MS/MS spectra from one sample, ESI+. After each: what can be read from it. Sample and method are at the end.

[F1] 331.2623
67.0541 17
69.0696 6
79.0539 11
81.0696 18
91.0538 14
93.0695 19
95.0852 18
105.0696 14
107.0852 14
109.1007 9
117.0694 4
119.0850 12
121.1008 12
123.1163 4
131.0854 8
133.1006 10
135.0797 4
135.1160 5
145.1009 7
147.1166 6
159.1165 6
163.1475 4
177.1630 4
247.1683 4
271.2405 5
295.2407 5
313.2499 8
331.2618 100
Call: Composition C22H35O2+; not identified further. Estimated probability 1.00. Retention time: 524 s.
Annotated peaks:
- 331.2618 C22H35O2+ (precursor)
- 295.2407 C22H31+
- 271.2405 C20H31+
- 247.1683 C16H23O2+
- 177.1630 C13H21+
- 163.1475 C12H19+
- 159.1165 C12H15+
- 147.1166 C11H15+
- 145.1009 C11H13+
- 135.1160 C10H15+
- 135.0797 C9H11O+
- 133.1006 C10H13+
- 131.0854 C10H11+
- 123.1163 C9H15+
- 121.1008 C9H13+
- 119.0850 C9H11+
- 117.0694 C9H9+
- 109.1007 C8H13+
- 107.0852 C8H11+
- 105.0696 C8H9+
- 95.0852 C7H11+
- 93.0695 C7H9+
- 91.0538 C7H7+
- 81.0696 C6H9+
- 79.0539 C6H7+
- 69.0696 C5H9+
- 67.0541 C5H7+

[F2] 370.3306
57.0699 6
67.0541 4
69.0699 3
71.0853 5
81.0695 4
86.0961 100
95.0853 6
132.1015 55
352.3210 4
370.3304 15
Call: Ion C22H44NO3+, likely [M+H]+ of C22H43NO3; structure open. Likely class: Carboxylic acids and derivatives. Estimated probability 0.99. Retention time: 534 s.
Annotated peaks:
- 370.3304 C22H44NO3+ (precursor)
- 132.1015 C6H14NO2+
- 95.0853 C7H11+
- 86.0961 C5H12N+
- 81.0695 C6H9+
- 71.0853 C5H11+
- 57.0699 C4H9+
Possible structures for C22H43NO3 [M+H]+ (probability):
- Leu-C16:0, CCCCCCCCCCCCCCCC(=O)NC(CC(C)C)C(=O)O: 30%
- N-Palmitoyl isoleucine, CCCCCCCCCCCCCCCC(=O)NC(C(=O)O)C(C)CC: 9%
- not listed: 61%

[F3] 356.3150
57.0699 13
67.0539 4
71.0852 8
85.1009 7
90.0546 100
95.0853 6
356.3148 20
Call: Ion C21H42NO3+, likely [M+H]+ of C21H41NO3; structure open. Estimated probability 0.98. Retention time: 537 s.
Annotated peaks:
- 356.3148 C21H42NO3+ (precursor)
- 95.0853 C7H11+
- 90.0546 C3H8NO2+
- 85.1009 C6H13+
- 71.0852 C5H11+
- 67.0539 C5H7+
- 57.0699 C4H9+
Possible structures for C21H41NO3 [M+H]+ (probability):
- N-Stearoyl alanine, CCCCCCCCCCCCCCCCCC(=O)NC(C)C(=O)O: 27%
- 2-[methyl(octadecanoyl)amino]acetic acid, CCCCCCCCCCCCCCCCCC(=O)N(C)CC(=O)O: 16%
- not listed: 57%

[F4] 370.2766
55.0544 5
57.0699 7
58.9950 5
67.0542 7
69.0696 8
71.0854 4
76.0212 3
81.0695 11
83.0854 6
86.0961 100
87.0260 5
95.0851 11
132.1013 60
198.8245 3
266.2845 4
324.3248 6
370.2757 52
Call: Tentative composition C21H40NO2S+. This ion alone may not settle the call. Estimated probability 0.76. Retention time: 538 s.
Annotated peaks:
- 370.2757 C21H40NO2S+ (precursor)
- 132.1013 C6H14NO2+
- 95.0851 C7H11+
- 87.0260 C4H7S+
- 86.0961 C5H12N+
- 83.0854 C6H11+
- 81.0695 C6H9+
- 71.0854 C5H11+
- 69.0696 C5H9+
- 67.0542 C5H7+
- 58.9950 C2H3S+
- 57.0699 C4H9+
- 55.0544 C4H7+

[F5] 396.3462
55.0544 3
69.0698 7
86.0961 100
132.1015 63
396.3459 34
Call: Ion C24H46NO3+, likely [M+H]+ of C24H45NO3; structure open. Estimated probability 0.97. Retention time: 539 s.
Annotated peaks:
- 396.3459 C24H46NO3+ (precursor)
- 132.1015 C6H14NO2+
- 86.0961 C5H12N+
- 69.0698 C5H9+

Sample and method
Species: Mus musculus
Instrument: Q Exactive
Project: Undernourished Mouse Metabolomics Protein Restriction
